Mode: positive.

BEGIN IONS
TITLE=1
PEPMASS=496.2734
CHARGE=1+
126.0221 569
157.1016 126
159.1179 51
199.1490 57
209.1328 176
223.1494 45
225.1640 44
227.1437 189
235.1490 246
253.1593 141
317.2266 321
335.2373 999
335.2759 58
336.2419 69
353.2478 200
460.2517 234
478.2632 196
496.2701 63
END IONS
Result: Composition C26H42NO6S+; not identified further. Likely class: Steroids and steroid derivatives. It comes off at 3.8 min.
Assigned peaks: m/z 496.2701 C26H42NO6S+ precursor; m/z 478.2632 C26H40NO5S+ (H2O lost); m/z 460.2517 C26H38NO4S+ (2 H2O lost); m/z 353.2478 C24H33O2+; m/z 335.2373 C24H31O+; m/z 317.2266 C24H29+; m/z 253.1593 C18H21O+; m/z 235.1490 C18H19+; m/z 227.1437 C16H19O+; m/z 225.1640 C17H21+; m/z 223.1494 C17H19+; m/z 209.1328 C16H17+; m/z 199.1490 C15H19+; m/z 159.1179 C12H15+; m/z 157.1016 C12H13+; m/z 126.0221 C2H8NO3S+

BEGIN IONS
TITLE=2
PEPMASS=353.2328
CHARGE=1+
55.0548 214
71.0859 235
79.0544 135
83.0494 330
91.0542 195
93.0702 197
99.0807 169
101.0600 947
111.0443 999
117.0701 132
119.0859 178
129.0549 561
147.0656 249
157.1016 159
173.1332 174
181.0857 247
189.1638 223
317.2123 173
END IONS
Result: Composition C20H33O5+; not identified further. It comes off at 3.9 min.
Assigned peaks: m/z 317.2123 C20H29O3+ (2 H2O lost); m/z 189.1638 C14H21+; m/z 181.0857 C10H13O3+; m/z 173.1332 C13H17+; m/z 157.1016 C12H13+; m/z 147.0656 C6H11O4+; m/z 129.0549 C6H9O3+; m/z 119.0859 C9H11+; m/z 117.0701 C9H9+; m/z 111.0443 C6H7O2+; m/z 101.0600 C5H9O2+; m/z 99.0807 C6H11O+; m/z 93.0702 C7H9+; m/z 91.0542 C7H7+; m/z 83.0494 C5H7O+; m/z 79.0544 C6H7+; m/z 71.0859 C5H11+; m/z 55.0548 C4H7+

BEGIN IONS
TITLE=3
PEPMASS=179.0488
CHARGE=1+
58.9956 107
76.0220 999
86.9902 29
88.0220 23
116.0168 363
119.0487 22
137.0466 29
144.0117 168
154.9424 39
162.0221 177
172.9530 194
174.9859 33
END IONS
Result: Formula C5H10N2O3S, ion [M+H]+. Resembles Cys-gly (NC(CS)C(O)=NCC(=O)O) but not peak for peak; possibly an isomer. Belongs to Organic acids and derivatives / Carboxylic acids and derivatives. It comes off at 0.4 min.
Assigned peaks: m/z 162.0221 C5H8NO3S+ (NH3 lost); m/z 144.0117 C5H6NO2S+ (H2O + NH3 lost); m/z 116.0168 C4H6NOS+ (CH5NO2 lost); m/z 86.9902 C3H3OS+ (C2H8N2O2 lost); m/z 76.0220 C2H6NS+; m/z 58.9956 C2H3S+

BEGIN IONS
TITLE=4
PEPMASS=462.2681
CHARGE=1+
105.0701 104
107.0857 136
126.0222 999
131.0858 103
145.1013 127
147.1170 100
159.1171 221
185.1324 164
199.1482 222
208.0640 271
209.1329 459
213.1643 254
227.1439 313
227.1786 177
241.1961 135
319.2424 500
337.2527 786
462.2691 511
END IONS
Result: Tentative composition C26H40NO4S+. It comes off at 4.2 min.
Assigned peaks: m/z 462.2691 C26H40NO4S+ precursor; m/z 337.2527 C24H33O+; m/z 319.2424 C24H31+; m/z 241.1961 C18H25+; m/z 227.1439 C16H19O+; m/z 213.1643 C16H21+; m/z 209.1329 C16H17+; m/z 208.0640 C7H14NO4S+; m/z 199.1482 C15H19+; m/z 185.1324 C14H17+; m/z 159.1171 C12H15+; m/z 147.1170 C11H15+; m/z 145.1013 C11H13+; m/z 131.0858 C10H11+; m/z 126.0222 C2H8NO3S+; m/z 107.0857 C8H11+; m/z 105.0701 C8H9+

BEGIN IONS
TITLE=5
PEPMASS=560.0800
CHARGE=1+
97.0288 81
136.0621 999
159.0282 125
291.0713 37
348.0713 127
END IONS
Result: [M+H]+ of C15H23N5O14P2: Adenosine 5'-diphosphoribose, Nc1ncnc2c1ncn2C1OC(COP(=O)(O)OP(=O)(O)OCC(O)C(O)C(O)C=O)C(O)C1O, or an isomer much like it. Likely class: Purine nucleotides. It comes off at 0.3 min.
Assigned peaks: m/z 348.0713 C10H15N5O7P+; m/z 136.0621 C5H6N5+; m/z 97.0288 C5H5O2+
Structure candidates for C15H23N5O14P2 [M+H]+, most likely first: Adenosine 5'-diphosphoribose, Nc1ncnc2c1ncn2C1OC(COP(=O)(O)OP(=O)(O)OCC2OC(O)C(O)C2O)C(O)C1O 13%; not listed 87%

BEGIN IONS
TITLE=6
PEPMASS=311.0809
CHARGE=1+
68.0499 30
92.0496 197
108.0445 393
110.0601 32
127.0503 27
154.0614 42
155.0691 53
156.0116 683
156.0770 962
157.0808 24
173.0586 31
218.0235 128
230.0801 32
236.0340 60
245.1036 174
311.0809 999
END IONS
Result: C12H14N4O4S, seen as [M+H]+. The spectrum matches Sulfadimethoxine, COc1cc(NS(=O)(=O)c2ccc(N)cc2)nc(OC)n1 (MSI level 2). The spectrum does not separate it from Sulfadoxine (COc1ncnc(NS(=O)(=O)c2ccc(N)cc2)c1OC). Class: Benzenoids / Benzene and substituted derivatives. It comes off at 3.6 min.
Assigned peaks: m/z 311.0809 C12H15N4O4S+ precursor; m/z 245.1036 C12H13N4O2+ (H2O2S lost); m/z 218.0235 C6H8N3O4S+ (C6H7N lost); m/z 156.0770 C6H10N3O2+; m/z 156.0116 C6H6NO2S+; m/z 154.0614 C6H8N3O2+; m/z 127.0503 C5H7N2O2+; m/z 110.0601 C6H8NO+; m/z 108.0445 C6H6NO+; m/z 92.0496 C6H6N+

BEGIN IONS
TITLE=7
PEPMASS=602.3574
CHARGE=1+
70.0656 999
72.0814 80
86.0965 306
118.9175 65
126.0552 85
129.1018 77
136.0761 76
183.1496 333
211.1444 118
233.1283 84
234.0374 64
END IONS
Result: Composition C31H48N5O7+; not identified further. It comes off at 3.3 min.
Assigned peaks: m/z 233.1283 C13H17N2O2+; m/z 211.1444 C11H19N2O2+; m/z 183.1496 C10H19N2O+; m/z 136.0761 C8H10NO+; m/z 129.1018 C6H13N2O+; m/z 126.0552 C6H8NO2+; m/z 86.0965 C5H12N+; m/z 72.0814 C4H10N+; m/z 70.0656 C4H8N+

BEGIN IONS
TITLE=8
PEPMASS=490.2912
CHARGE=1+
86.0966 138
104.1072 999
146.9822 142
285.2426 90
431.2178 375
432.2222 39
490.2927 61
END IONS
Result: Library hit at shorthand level: LPC 14:0 | C22H46NO7P | [M+Na]+. It comes off at 5.6 min.
Assigned peaks: m/z 490.2927 C22H46NNaO7P+ precursor; m/z 431.2178 C19H37NaO7P+ (C3H9N lost); m/z 285.2426 C17H33O3+; m/z 146.9822 C2H5NaO4P+; m/z 104.1072 C5H14NO+; m/z 86.0966 C5H12N+

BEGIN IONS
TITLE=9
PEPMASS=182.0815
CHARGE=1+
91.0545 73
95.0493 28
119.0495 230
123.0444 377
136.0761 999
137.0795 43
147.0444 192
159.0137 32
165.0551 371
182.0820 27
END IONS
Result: C9H11NO3, seen as [M+H]+. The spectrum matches Tyrosine, Oc1ccc(CC(N)C(=O)O)cc1 (MSI level 2). Class: Organic acids and derivatives / Carboxylic acids and derivatives. It comes off at 0.3 min.
Assigned peaks: m/z 182.0820 C9H12NO3+ precursor; m/z 165.0551 C9H9O3+ (NH3 lost); m/z 147.0444 C9H7O2+ (H2O + NH3 lost); m/z 136.0761 C8H10NO+ (CH2O2 lost); m/z 123.0444 C7H7O2+ (C2H5NO lost); m/z 119.0495 C8H7O+ (CH5NO2 lost); m/z 95.0493 C6H7O+ (C3H5NO2 lost); m/z 91.0545 C7H7+ (C2H5NO3 lost)

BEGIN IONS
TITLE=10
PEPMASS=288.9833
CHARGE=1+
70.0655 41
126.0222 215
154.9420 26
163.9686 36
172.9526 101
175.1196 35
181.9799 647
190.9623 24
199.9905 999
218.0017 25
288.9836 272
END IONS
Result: Not annotated. It comes off at 0.3 min.

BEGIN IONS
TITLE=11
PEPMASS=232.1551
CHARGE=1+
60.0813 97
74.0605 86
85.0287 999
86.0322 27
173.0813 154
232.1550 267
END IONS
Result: Lipid CAR 4:0 (C11H22NO4, [M]+), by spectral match. Branching and the place of the chain on the backbone are not determined. It comes off at 0.6 min.
Assigned peaks: m/z 232.1550 C11H22NO4+ precursor; m/z 173.0813 C8H13O4+ (C3H9N lost); m/z 85.0287 C4H5O2+; m/z 60.0813 C3H10N+

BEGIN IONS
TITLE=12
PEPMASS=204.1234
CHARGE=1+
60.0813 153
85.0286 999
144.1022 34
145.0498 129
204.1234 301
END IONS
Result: Putatively Acetylcarnitine (C9H18NO4, [M]+): CC(=O)OC(CC(=O)O)C[N+](C)(C)C. It comes off at 0.3 min.
Assigned peaks: m/z 204.1234 C9H18NO4+ precursor; m/z 145.0498 C6H9O4+ (piece *CC(CC(=O)O)OC(C)=O); m/z 144.1022 C7H14NO2+ (C2H4O2 lost); m/z 85.0286 C4H5O2+ acylcarnitine marker; m/z 60.0813 C3H10N+ protonated trimethylamine

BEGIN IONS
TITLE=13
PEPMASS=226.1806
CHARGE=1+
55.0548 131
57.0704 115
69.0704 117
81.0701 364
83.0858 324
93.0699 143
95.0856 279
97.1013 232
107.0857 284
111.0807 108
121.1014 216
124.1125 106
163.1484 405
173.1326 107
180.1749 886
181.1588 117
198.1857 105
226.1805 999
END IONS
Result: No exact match. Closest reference: FA 13:1;O2 ([M+H-H2O]+ 227.1642), shifted by -0.9840 (+HN -O). Ion formula C13H24NO2+. Suggests O replaced by NH (such as acid to amide). Treat the relationship as a lead only. It comes off at 4.3 min.
Assigned peaks: m/z 226.1805 C13H24NO2+ precursor; m/z 181.1588 C12H21O+ (CH3NO lost); m/z 180.1749 C12H22N+ (CH2O2 lost); m/z 163.1484 C12H19+ (CH5NO2 lost); m/z 124.1125 C8H14N+; m/z 121.1014 C9H13+; m/z 111.0807 C7H11O+; m/z 107.0857 C8H11+; m/z 97.1013 C7H13+; m/z 95.0856 C7H11+; m/z 93.0699 C7H9+; m/z 83.0858 C6H11+; m/z 81.0701 C6H9+; m/z 69.0704 C5H9+; m/z 57.0704 C4H9+; m/z 55.0548 C4H7+

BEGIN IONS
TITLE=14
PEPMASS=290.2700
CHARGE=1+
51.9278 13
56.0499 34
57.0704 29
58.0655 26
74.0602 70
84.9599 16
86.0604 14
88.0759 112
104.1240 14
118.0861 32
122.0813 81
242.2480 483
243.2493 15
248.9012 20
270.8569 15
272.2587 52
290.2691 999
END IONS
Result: Likely formula C16H35NO3 ([M+H]+, ion C16H36NO3+). It comes off at 5.0 min.
Assigned peaks: m/z 290.2691 C16H36NO3+ precursor; m/z 272.2587 C16H34NO2+ (H2O lost); m/z 242.2480 C15H32NO+ (CH4O2 lost); m/z 122.0813 C4H12NO3+; m/z 118.0861 C5H12NO2+; m/z 88.0759 C4H10NO+; m/z 74.0602 C3H8NO+; m/z 58.0655 C3H8N+; m/z 57.0704 C4H9+; m/z 56.0499 C3H6N+
Structure candidates for C16H35NO3 [M+H]+, most likely first: N,N-bis(2-hydroxyethyl)dodecan-1-amine oxide, CCCCCCCCCCCC[N+]([O-])(CCO)CCO 49%; not listed 51%

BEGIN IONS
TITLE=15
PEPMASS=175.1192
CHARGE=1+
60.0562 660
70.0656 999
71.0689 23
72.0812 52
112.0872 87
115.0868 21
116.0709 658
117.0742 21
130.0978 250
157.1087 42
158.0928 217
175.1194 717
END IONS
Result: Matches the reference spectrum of Arginine. Formula C6H14N4O2, ion [M+H]+, structure N=C(N)NCCCC(N)C(=O)O. Compound class: Organic acids and derivatives > Carboxylic acids and derivatives. It comes off at 0.2 min.
Assigned peaks: m/z 175.1194 C6H15N4O2+ precursor; m/z 158.0928 C6H12N3O2+ (NH3 lost); m/z 157.1087 C6H13N4O+ (H2O lost); m/z 130.0978 C5H12N3O+ (CH3NO lost); m/z 116.0709 C5H10NO2+ (piece *CCCC(N)C(=O)O); m/z 115.0868 C5H11N2O+ (CH4N2O lost); m/z 112.0872 C5H10N3+ (CH5NO2 lost); m/z 72.0812 C4H10N+; m/z 70.0656 C4H8N+

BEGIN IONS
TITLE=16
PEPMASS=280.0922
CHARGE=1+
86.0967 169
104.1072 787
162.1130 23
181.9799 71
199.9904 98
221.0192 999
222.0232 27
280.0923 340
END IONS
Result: C8H20NO6P, seen as [M+Na]+; assigned to Glycero-3-phosphocholine, C[N+](C)(C)CCOP(=O)([O-])OCC(O)CO. Likely class: Glycerophospholipids. It comes off at 0.3 min.
Assigned peaks: m/z 280.0923 C8H20NNaO6P+ precursor; m/z 221.0192 C5H11NaO6P+ (piece *CCOP(=O)([O-])OCC(O)CO); m/z 104.1072 C5H14NO+ choline; m/z 86.0967 C5H12N+
Structure candidates for C8H20NO6P [M+Na]+, most likely first: Glycero-3-phosphocholine, C[N+](C)(C)CCOP(=O)([O-])OCC(O)CO 97%; not listed 3%

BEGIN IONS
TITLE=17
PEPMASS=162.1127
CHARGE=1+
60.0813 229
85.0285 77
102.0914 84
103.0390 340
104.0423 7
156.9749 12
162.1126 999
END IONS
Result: Composition C7H16NO3+; not identified further. It comes off at 0.3 min.
Assigned peaks: m/z 162.1126 C7H16NO3+ precursor; m/z 103.0390 C4H7O3+ (C3H9N lost); m/z 102.0914 C5H12NO+ (C2H4O2 lost); m/z 85.0285 C4H5O2+ (C3H11NO lost); m/z 60.0813 C3H10N+

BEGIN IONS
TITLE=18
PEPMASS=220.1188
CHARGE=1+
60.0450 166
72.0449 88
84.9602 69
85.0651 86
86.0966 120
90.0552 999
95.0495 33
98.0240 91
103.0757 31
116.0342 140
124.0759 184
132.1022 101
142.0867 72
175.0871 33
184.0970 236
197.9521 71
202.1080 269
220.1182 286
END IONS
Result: Level 2: pantothenic acid | C9H17NO5 | [M+H]+ | CC(C)(CO)C(O)C(=O)NCCC(=O)O. Compound class: Organic oxygen compounds > Organooxygen compounds. It comes off at 0.5 min.
Assigned peaks: m/z 220.1182 C9H18NO5+ precursor; m/z 202.1080 C9H16NO4+ (H2O lost); m/z 184.0970 C9H14NO3+ (2 H2O lost); m/z 142.0867 C7H12NO2+ (C2H6O3 lost); m/z 124.0759 C7H10NO+ (C2H8O4 lost); m/z 116.0342 C4H6NO3+ (piece *C(=O)NCCC(=O)O); m/z 103.0757 C5H11O2+ (piece *C(O)C(C)(C)CO); m/z 98.0240 C4H4NO2+; m/z 95.0495 C6H7O+; m/z 90.0552 C3H8NO2+; m/z 86.0966 C5H12N+; m/z 85.0651 C5H9O+; m/z 72.0449 C3H6NO+

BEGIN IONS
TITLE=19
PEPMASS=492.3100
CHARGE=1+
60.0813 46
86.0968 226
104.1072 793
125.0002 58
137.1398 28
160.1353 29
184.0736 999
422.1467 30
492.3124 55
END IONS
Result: Lipid: LPC 16:2 (C24H46NO7P, [M+H]+). It comes off at 5.5 min.
Assigned peaks: m/z 492.3124 C24H47NO7P+ precursor; m/z 184.0736 C5H15NO4P+; m/z 125.0002 C2H6O4P+; m/z 104.1072 C5H14NO+; m/z 86.0968 C5H12N+; m/z 60.0813 C3H10N+

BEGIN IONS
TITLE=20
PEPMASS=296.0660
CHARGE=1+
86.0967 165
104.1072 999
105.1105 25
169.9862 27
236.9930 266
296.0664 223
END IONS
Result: C8H20NO6P, seen as [M+K]+; assigned to Glycero-3-phosphocholine, C[N+](C)(C)CCOP(=O)([O-])OCC(O)CO. It comes off at 0.3 min.
Assigned peaks: m/z 296.0664 C8H20KNO6P+ precursor; m/z 236.9930 C5H11KO6P+ (piece *CCOP(=O)([O-])OCC(O)CO); m/z 104.1072 C5H14NO+ choline; m/z 86.0967 C5H12N+
Structure candidates for C8H20NO6P [M+K]+, most likely first: Glycero-3-phosphocholine, C[N+](C)(C)CCOP(=O)([O-])OCC(O)CO 95%; not listed 5%

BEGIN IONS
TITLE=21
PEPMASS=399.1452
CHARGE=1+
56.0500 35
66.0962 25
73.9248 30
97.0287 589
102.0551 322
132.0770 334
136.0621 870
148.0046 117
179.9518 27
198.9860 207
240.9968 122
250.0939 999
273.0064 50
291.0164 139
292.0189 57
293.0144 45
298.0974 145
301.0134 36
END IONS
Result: Level 3: C15H22N6O5S | [M+H]+ | S-adenosyl-L-methionine or isomer | C[S+](CCC(N)C(=O)[O-])CC1OC(n2cnc3c(N)ncnc32)C(O)C1O. Belongs to Nucleosides, nucleotides, and analogues / 5-deoxyribonucleosides. It comes off at 0.3 min.
Assigned peaks: m/z 298.0974 C11H16N5O3S+; m/z 250.0939 C10H12N5O3+; m/z 136.0621 C5H6N5+; m/z 102.0551 C4H8NO2+; m/z 97.0287 C5H5O2+

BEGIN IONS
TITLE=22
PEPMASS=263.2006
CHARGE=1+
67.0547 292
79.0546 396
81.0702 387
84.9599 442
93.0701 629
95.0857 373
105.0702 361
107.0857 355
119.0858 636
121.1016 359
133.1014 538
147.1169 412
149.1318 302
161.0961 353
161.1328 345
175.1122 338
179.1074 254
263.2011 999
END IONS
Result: Composition C17H27O2+; not identified further. It comes off at 5.8 min.
Assigned peaks: m/z 263.2011 C17H27O2+ precursor; m/z 179.1074 C11H15O2+ (C6H12 lost); m/z 175.1122 C12H15O+ (C5H12O lost); m/z 161.1328 C12H17+; m/z 161.0961 C11H13O+; m/z 147.1169 C11H15+; m/z 133.1014 C10H13+; m/z 121.1016 C9H13+; m/z 119.0858 C9H11+; m/z 107.0857 C8H11+; m/z 105.0702 C8H9+; m/z 95.0857 C7H11+; m/z 93.0701 C7H9+; m/z 81.0702 C6H9+; m/z 79.0546 C6H7+; m/z 67.0547 C5H7+

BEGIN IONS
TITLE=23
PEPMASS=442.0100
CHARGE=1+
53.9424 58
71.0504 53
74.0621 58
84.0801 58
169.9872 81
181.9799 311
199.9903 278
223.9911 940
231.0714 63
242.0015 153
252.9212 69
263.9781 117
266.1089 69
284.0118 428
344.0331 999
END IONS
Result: Unknown. It comes off at 0.3 min.

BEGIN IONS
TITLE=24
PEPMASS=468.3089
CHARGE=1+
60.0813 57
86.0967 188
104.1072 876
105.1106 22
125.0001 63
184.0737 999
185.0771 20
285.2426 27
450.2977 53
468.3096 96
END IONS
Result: Fragments are those of a lysophosphatidylcholine. Mass fits LPC 14:0, C22H46NO7P, as [M+H]+. It comes off at 5.6 min.
Assigned peaks: m/z 468.3096 C22H47NO7P+ precursor; m/z 450.2977 C22H45NO6P+ (H2O lost); m/z 184.0737 C5H15NO4P+; m/z 125.0001 C2H6O4P+; m/z 104.1072 C5H14NO+; m/z 86.0967 C5H12N+; m/z 60.0813 C3H10N+

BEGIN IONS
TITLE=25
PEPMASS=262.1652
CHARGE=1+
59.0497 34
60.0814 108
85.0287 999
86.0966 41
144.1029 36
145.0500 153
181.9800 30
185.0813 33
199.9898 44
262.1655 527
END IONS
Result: Lipid: CAR 5:0;O (C12H23NO5, [M+H]+). It comes off at 0.4 min.
Assigned peaks: m/z 262.1655 C12H24NO5+ precursor; m/z 145.0500 C6H9O4+; m/z 86.0966 C5H12N+; m/z 85.0287 C4H5O2+; m/z 60.0814 C3H10N+

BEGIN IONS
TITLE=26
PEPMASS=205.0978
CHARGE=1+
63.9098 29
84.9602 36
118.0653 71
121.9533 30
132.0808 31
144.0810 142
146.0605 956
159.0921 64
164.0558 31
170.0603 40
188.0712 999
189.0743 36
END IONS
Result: Neutral formula C11H12N2O2 ([M+H]+); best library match Tryptophan, SMILES NC(Cc1c[nH]c2ccccc12)C(=O)O. Ambiguous: O=C(O)CNCc1c[nH]c2ccccc12 fits too. (Organoheterocyclic compounds / Indoles and derivatives). It comes off at 0.8 min.
Assigned peaks: m/z 188.0712 C11H10NO2+ (NH3 lost); m/z 170.0603 C11H8NO+ (H2O + NH3 lost); m/z 159.0921 C10H11N2+ (CH2O2 lost); m/z 146.0605 C9H8NO+ (C2H5NO lost); m/z 144.0810 C10H10N+ (CH3NO2 lost); m/z 132.0808 C9H10N+ (C2H3NO2 lost); m/z 118.0653 C8H8N+ (C3H5NO2 lost)

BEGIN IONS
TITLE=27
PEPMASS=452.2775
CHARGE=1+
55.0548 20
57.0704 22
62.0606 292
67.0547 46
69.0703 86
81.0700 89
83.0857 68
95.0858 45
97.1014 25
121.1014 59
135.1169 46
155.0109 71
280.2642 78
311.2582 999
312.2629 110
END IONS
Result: LPE 16:1, C21H42NO7P, [M+H]+; lysophosphatidylethanolamine by its class-specific fragments. The chain is known only by its carbons and double bonds. It comes off at 5.8 min.
Assigned peaks: m/z 311.2582 C19H35O3+; m/z 280.2642 C18H34NO+; m/z 155.0109 C3H8O5P+; m/z 135.1169 C10H15+; m/z 121.1014 C9H13+; m/z 95.0858 C7H11+; m/z 83.0857 C6H11+; m/z 81.0700 C6H9+; m/z 69.0703 C5H9+; m/z 67.0547 C5H7+; m/z 62.0606 C2H8NO+

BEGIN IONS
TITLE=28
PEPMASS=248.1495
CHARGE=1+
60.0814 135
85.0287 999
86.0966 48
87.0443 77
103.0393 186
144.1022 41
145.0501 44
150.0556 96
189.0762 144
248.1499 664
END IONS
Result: Lipid CAR 4:0;O (C11H21NO5, [M+H]+), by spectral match. It comes off at 0.3 min.
Assigned peaks: m/z 248.1499 C11H22NO5+ precursor; m/z 189.0762 C8H13O5+ (C3H9N lost); m/z 144.1022 C7H14NO2+; m/z 103.0393 C4H7O3+; m/z 85.0287 C4H5O2+; m/z 60.0814 C3H10N+

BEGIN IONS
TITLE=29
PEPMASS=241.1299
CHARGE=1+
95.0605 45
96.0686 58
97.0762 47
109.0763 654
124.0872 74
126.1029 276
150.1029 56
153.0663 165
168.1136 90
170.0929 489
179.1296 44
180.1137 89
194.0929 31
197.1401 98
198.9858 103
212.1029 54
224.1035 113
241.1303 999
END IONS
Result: [M+H]+, C10H16N4O3, Cn1cncc1CC(NC(=O)CCN)C(=O)O, Anserine [level 2]. It comes off at 0.2 min.
Assigned peaks: m/z 241.1303 C10H17N4O3+ precursor; m/z 224.1035 C10H14N3O3+ (NH3 lost); m/z 212.1029 C9H14N3O3+ (CH3N lost); m/z 197.1401 C9H17N4O+ (CO2 lost); m/z 194.0929 C9H12N3O2+ (CH5NO lost); m/z 180.1137 C9H14N3O+ (CH3NO2 lost); m/z 179.1296 C9H15N4+ (CH2O3 lost); m/z 170.0929 C7H12N3O2+ (piece *NC(Cc1cncn1C)C(=O)O); m/z 168.1136 C8H14N3O+ (C2H3NO2 lost); m/z 153.0663 C7H9N2O2+ (piece *C(Cc1cncn1C)C(=O)O); m/z 150.1029 C8H12N3+ (C2H5NO3 lost); m/z 126.1029 C6H12N3+; m/z 124.0872 C6H10N3+; m/z 109.0763 C6H9N2+; m/z 97.0762 C5H9N2+ (piece *Cc1cncn1C); m/z 95.0605 C5H7N2+ (piece *Cc1cncn1C)

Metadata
Source: Mus musculus
Acquired on: Q Exactive
Study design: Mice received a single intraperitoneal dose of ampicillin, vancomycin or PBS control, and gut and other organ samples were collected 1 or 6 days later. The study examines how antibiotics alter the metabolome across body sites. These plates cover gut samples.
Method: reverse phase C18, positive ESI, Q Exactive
Extract: methanol-water (1:1)
Material: esophagus
Study: ABX 3D Mouse Plates 1-16
Tags: 3DMouse
